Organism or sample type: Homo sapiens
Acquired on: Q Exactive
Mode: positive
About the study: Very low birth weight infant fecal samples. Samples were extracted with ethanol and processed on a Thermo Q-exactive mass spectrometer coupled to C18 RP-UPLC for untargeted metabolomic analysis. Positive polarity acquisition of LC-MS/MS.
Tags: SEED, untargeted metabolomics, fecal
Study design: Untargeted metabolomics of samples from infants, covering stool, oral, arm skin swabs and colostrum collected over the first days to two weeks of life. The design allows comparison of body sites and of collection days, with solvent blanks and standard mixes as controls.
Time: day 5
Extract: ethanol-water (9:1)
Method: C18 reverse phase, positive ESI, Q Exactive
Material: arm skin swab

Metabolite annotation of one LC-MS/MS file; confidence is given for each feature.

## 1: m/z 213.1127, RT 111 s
- 167.070:100 <C9H11O3+ (loss of C2H6O)>
- 107.049:34 <C7H7O+>
- 163.075:32 <C10H11O2+ (loss of CH6O2)>
- 195.101:22 <C11H15O3+ (loss of H2O)>
- 135.080:22 <C9H11O+ (loss of C2H6O3)>
- 99.044:21 <C5H7O2+>
- 153.091:21 <C9H13O2+ (loss of C2H4O2)>
- 133.101:18 <C10H13+ (loss of CH4O4)>
- 149.096:13 <C10H13O+ (loss of CH2O2 + H2O)>
- 125.060:13 <C7H9O2+ (loss of C4H8O2)>
- 168.074:12
- 107.086:11 <C8H11+>
- 93.070:11 <C7H9+>
- 177.091:10 <C11H13O2+ (loss of 2 H2O)>
- 167.107:10 <C10H15O2+ (loss of CH2O2)>
- 109.065:9 <C7H9O+>
- 195.089:8
- 95.049:8 <C6H7O+>
Which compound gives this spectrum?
Composition C11H17O4+; not identified further.

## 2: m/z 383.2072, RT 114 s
- 383.206:100 <precursor>
- 365.195:10 <C20H29O6+ (loss of H2O)>
- 137.060:4 <C8H9O2+>
- 162.068:3 <C10H10O2+•>
- 161.060:2 <C10H9O2+>
- 366.197:2
- 95.049:2 <C6H7O+>
- 102.091:2
- 149.060:2 <C9H9O2+>
- 325.164:1 <C17H25O6+ (loss of C3H6O)>
- 365.157:1
- 99.044:1 <C5H7O2+>
- 109.065:1 <C7H9O+>
- 193.086:1 <C11H13O3+>
- 147.044:1 <C9H7O2+>
- 251.127:1 <C14H19O4+>
- 193.050:1 <C10H9O4+>
- 121.065:1 <C8H9O+>
What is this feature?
Level 4: C20H30O7 | [M+H]+.

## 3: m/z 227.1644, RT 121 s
- 123.080:100 <C8H11O+>
- 121.028:56
- 209.154:52 <C13H21O2+ (loss of H2O)>
- 151.112:47 <C10H15O+ (loss of C3H8O2)>
- 109.101:39 <C8H13+>
- 133.101:36 <C10H13+ (loss of C3H10O3)>
- 71.049:35 <C4H7O+>
- 127.112:28 <C8H15O+>
- 191.143:28 <C13H19O+ (loss of 2 H2O)>
- 99.044:24 <C5H7O2+>
- 173.132:23 <C13H17+ (loss of 3 H2O)>
- 165.055:22
- 85.065:15 <C5H9O+>
- 107.086:15 <C8H11+>
- 135.080:15
- 119.086:14 <C9H11+>
- 141.091:13 <C8H13O2+ (loss of C5H10O)>
- 93.070:13 <C7H9+>
What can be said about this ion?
Likely formula C13H22O3 ([M+H]+, ion C13H23O3+).
